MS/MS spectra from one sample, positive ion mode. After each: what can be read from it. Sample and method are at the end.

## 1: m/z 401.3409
95.0844 = 4 (C7H11+)
109.0993 = 4
119.0852 = 4
121.0647 = 100 (C8H9O+)
122.0663 = 4
138.0911 = 24
173.0968 = 4
175.1146 = 4
177.1292 = 4
191.1084 = 6
383.3324 = 12
384.3312 = 5
399.3249 = 50
401.3409 = 49 (C27H45O2+ precursor)
Annotation?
Composition C27H45O2+; not identified further. Confidence 0.99. Observed at 7.9 min.
Structure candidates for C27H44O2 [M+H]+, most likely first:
  23% astrogorgiadiol B, Cc1ccc(O)cc1CCC1C(O)CCC2(C)C(C(C)CCCC(C)C)CCC12
  77% other

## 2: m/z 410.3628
81.0683 = 7
83.0814 = 9
86.0970 = 48 (C5H12N+)
93.0703 = 7 (C7H9+)
118.0846 = 7
132.1016 = 100 (C6H14NO2+)
133.1050 = 5
163.1460 = 4
279.2658 = 6
280.2922 = 5
364.3572 = 10 (C24H46NO+ (loss of CH2O2))
392.3562 = 6
408.3665 = 12
410.3681 = 32
Annotation?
C25H48NO3+; most likely C25H47NO3 as [M+H]+. No structure assigned. Confidence 0.98. Observed at 8.0 min.

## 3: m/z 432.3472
120.0807 = 61 (C8H10N+)
121.0839 = 3
166.0863 = 100 (C9H12NO2+)
167.0894 = 10
311.2952 = 15
312.3019 = 4
432.3479 = 19 (C27H46NO3+ precursor)
Which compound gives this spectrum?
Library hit: CCCCCCCCCCCCCCCCCC(=O)NC(Cc1ccccc1)C(=O)O; C27H45NO3; [M+H]+. Chain, branch and double-bond positions are not determined. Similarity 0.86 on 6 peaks. Observed at 8.1 min.

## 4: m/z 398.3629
86.0961 = 57 (C5H12N+)
87.0987 = 4
95.0838 = 4
132.1019 = 100 (C6H14NO2+)
133.1050 = 7
352.3578 = 3
398.3633 = 26 (C24H48NO3+ precursor)
What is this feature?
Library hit: CCCCCCCCCCCCCCCCCC(=O)NC(CC(C)C)C(=O)O; C24H47NO3; [M+H]+. The spectrum does not place double bonds or branches. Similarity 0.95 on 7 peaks. Observed at 8.1 min.

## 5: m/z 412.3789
85.1028 = 7
86.0955 = 84 (C5H12N+)
109.1005 = 8 (C8H13+)
118.0814 = 13
132.1015 = 100 (C6H14NO2+)
133.1038 = 10
135.1145 = 8
149.1286 = 7
151.1482 = 14 (C11H19+)
249.2652 = 9
289.2593 = 12
366.3701 = 11
393.3637 = 13
395.3635 = 8
Best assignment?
C25H50NO3+; most likely C25H49NO3 as [M+H]+. No structure assigned. Likely class: Carboxylic acids and derivatives. Confidence 0.92. Observed at 8.4 min.

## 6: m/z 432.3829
98.9824 = 33
109.0998 = 30
110.1046 = 5
121.0648 = 85 (C8H9O+)
122.0676 = 5
127.1081 = 5
128.1146 = 6
137.0586 = 4 (C8H9O2+)
138.0907 = 41 (C8H12NO+)
167.0709 = 5
393.3011 = 6
394.3775 = 11
412.3833 = 5
432.3842 = 100 (C28H50NO2+ precursor)
What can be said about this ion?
Composition C28H50NO2+; not identified further. Confidence 0.98. Observed at 8.4 min.

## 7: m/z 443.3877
81.0687 = 9
95.0861 = 16 (C7H11+)
98.9819 = 10
123.0807 = 14 (C8H11O+)
149.0962 = 13 (C10H13O+)
187.1112 = 9 (C13H15O+)
205.1956 = 14 (C15H25+)
290.2549 = 10
383.3299 = 11 (C27H43O+ (loss of C3H8O))
385.3549 = 19
401.3404 = 100 (C27H45O2+ (loss of C3H6))
402.3439 = 34
413.3308 = 11
443.3893 = 93 (C30H51O2+ precursor)
Which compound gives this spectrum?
Composition C30H51O2+; not identified further. Confidence 0.93. Observed at 8.5 min.
Structure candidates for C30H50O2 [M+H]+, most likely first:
  4% Betulin, C=C(C)C1CCC2(CO)CCC3(C)C(CCC4C5(C)CCC(O)C(C)(C)C5CCC43C)C12
  3% C=CCC1(O)C=C2CC(O)CCC2(C)C2CCC3(C)C(C(C)CCCC(C)C)CCC3C21
  3% Inotodiol, CC(C)=CCC(O)C(C)C1CCC2(C)C3=C(CCC12C)C1(C)CCC(O)C(C)(C)C1CC3
  90% other

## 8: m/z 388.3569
81.0687 = 1
105.0698 = 12 (C8H9+)
106.0717 = 2
107.0855 = 1 (C8H11+)
109.1003 = 1 (C8H13+)
122.0965 = 19 (C8H12N+)
123.1012 = 4
244.1708 = 1
252.9759 = 1
284.2995 = 3
300.0568 = 1
340.9554 = 1
371.1368 = 1
388.3571 = 100 (C26H46NO+ precursor)
Identity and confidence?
C26H46NO+; most likely C26H45NO as [M+H]+. No structure assigned. Confidence 0.94. Observed at 8.6 min.
Structure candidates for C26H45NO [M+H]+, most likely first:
  11% N-(2-phenylethyl)octadecanamide, CCCCCCCCCCCCCCCCCC(=O)NCCc1ccccc1 (in silico)
  89% other

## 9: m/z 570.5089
262.2538 = 13
263.2365 = 16 (C18H31O+)
264.2693 = 6 (C18H34N+)
272.2585 = 7 (C16H34NO2+)
280.2630 = 47 (C18H34NO+)
281.2657 = 12
298.2741 = 13 (C18H36NO2+)
299.2779 = 7
314.2686 = 31 (C18H36NO3+)
315.2724 = 7
534.4904 = 25
535.4927 = 10
552.4981 = 100 (C34H66NO4+ (loss of H2O))
553.5028 = 38
Best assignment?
C34H68NO5+; most likely C34H67NO5 as [M+H]+. No structure assigned. Confidence 0.96. Observed at 8.6 min.

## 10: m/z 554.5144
124.0875 = 6
252.2670 = 7
256.2656 = 5
264.2674 = 26 (C18H34N+)
265.2720 = 6
280.2634 = 33 (C18H34NO+)
281.2668 = 6
282.2783 = 9 (C18H36NO+)
298.2723 = 26 (C18H36NO2+)
299.2768 = 7
518.4945 = 20 (C34H64NO2+ (loss of 2 H2O))
536.5049 = 100 (C34H66NO3+ (loss of H2O))
537.5076 = 34
538.5101 = 5
Which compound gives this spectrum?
[M+H]+ of Cer 34:1;O3, C34H67NO4. Confidence 0.95. Observed at 9.0 min.

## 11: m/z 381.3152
145.1006 = 4 (C11H13+)
155.0857 = 3 (C12H11+)
158.0720 = 3
173.0961 = 83 (C12H13O+)
174.0996 = 10
381.3152 = 100 (C27H41O+ precursor)
Which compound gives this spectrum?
Best ion formula, uncertain: C27H41O+. Confidence 0.60. Observed at 9.0 min.

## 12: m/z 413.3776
76.0755 = 6
95.0851 = 5 (C7H11+)
135.1197 = 5
145.1013 = 6 (C11H13+)
149.1305 = 6
159.1193 = 6
173.1316 = 7 (C13H17+)
175.1470 = 6 (C13H19+)
187.1485 = 8 (C14H19+)
301.2903 = 5
313.2885 = 6 (C23H37+)
395.3678 = 43 (C29H47+ (loss of H2O))
396.3708 = 8
413.3780 = 100 (C29H49O+ precursor)
What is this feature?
Composition C29H49O+; not identified further. Likely class: Steroids and steroid derivatives. Confidence 0.99. Observed at 9.1 min.
Structure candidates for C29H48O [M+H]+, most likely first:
  13% 24-Methylenelophenol, C=C(CCC(C)C1CCC2C3=CCC4C(C)C(O)CCC4(C)C3CCC21C)C(C)C
  12% CC(C)CCCC(C)C1CCC2C3=CC=C4C(C)(C)C(O)CCC4(C)C3CCC21C
  7% C=C(C)C(CC)CCC(C)C1CCC2C3CC=C4CCCC(O)C4(C)C3CCC12C
  3% C=CC(C)C(C)CCC(C)C1CCC2C3CC=C4CC(O)CCC4(C)C3CCC12C
  65% other

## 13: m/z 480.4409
86.0960 = 60 (C5H12N+)
98.9836 = 63
107.0893 = 6
132.1018 = 100 (C6H14NO2+)
133.1057 = 6
250.2505 = 12
269.1757 = 4
349.3488 = 5
434.4333 = 5 (C29H56NO+ (loss of CH2O2))
435.3620 = 6
436.3600 = 5
462.4242 = 4
478.4607 = 6
480.4442 = 39 (C30H58NO3+ precursor)
Annotation?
C30H58NO3+; most likely C30H57NO3 as [M+H]+. No structure assigned. Confidence 0.95. Observed at 9.1 min.

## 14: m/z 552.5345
177.1491 = 8 (C9H21O3+)
252.2693 = 11 (C17H34N+)
264.2672 = 65 (C18H34N+)
266.2753 = 7
268.2764 = 7
278.2867 = 35
279.2863 = 8
282.2791 = 16 (C18H36NO+)
292.2973 = 19
296.2945 = 8 (C19H38NO+)
534.5245 = 100 (C35H68NO2+ (loss of H2O))
535.5259 = 33
536.5379 = 13
550.6238 = 16
What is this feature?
Level 3: Cer 18:1;O2/17:0 | C35H69NO3 | [M+H]+. Observed at 10.2 min.

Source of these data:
Organism or sample type: Homo sapiens
Mass spectrometer: maXis impact HD
Extract: 90% ethanol-water
Material: stool (fecal swab)
Method: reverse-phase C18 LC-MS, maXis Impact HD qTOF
Study: American Gut Phase 1 - Metabolomics
